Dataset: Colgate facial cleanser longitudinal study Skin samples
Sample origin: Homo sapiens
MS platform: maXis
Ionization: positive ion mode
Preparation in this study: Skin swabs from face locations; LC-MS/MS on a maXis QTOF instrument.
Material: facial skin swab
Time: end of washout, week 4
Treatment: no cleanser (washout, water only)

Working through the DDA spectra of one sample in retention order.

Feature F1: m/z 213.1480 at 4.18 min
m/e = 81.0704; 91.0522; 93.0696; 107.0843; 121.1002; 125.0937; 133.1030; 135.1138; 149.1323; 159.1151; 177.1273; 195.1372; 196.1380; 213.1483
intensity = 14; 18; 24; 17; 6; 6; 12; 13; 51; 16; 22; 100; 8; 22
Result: Assigned ions: 195.1372 C12H19O2+, 149.1323 C11H17+. The ion is C12H21O3+. (p = 1.00)

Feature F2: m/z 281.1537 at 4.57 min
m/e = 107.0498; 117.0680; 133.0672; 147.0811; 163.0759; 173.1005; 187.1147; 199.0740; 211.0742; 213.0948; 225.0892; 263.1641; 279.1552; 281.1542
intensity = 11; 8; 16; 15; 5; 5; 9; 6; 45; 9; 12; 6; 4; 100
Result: Assigned ions: 225.0892 C15H13O2+, 211.0742 C14H11O2+, 199.0740 C13H11O2+, 107.0498 C7H7O+. The ion is C19H21O2+. (p = 0.96)

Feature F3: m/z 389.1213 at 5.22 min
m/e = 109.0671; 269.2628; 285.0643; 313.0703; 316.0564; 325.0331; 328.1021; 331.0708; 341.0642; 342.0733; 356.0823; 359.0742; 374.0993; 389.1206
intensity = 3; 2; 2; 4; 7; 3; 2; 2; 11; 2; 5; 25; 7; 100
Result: Fragments: 359.0742 C18H15O8+, 341.0642 C18H13O7+. Likely formula C20H20O8 ([M+H]+, ion C20H21O8+). (p = 0.91)

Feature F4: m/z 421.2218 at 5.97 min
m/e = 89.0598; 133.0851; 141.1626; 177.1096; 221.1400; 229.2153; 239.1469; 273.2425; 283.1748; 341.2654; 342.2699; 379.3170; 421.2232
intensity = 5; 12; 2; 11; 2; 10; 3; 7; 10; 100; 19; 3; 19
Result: Assigned ions: 341.2654 C18H38NaO4+, 133.0851 C6H13O3+. Likely formula C18H38O7S ([M+Na]+, ion C18H38NaO7S+). (p = 0.95).
Ranked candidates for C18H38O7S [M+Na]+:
  2-[2-(2-dodecoxyethoxy)ethoxy]ethyl hydrogen sulfate, CCCCCCCCCCCCOCCOCCOCCOS(=O)(=O)O, p=0.46
  not listed, p=0.54

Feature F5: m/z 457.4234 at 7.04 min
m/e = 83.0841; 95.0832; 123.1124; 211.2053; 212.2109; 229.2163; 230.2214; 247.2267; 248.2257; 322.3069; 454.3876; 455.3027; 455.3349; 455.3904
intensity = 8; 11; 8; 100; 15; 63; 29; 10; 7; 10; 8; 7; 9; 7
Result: Assigned ions: 229.2163 C14H29O2+, 211.2053 C14H27O+. The ion is C28H57O4+. (p = 0.99)
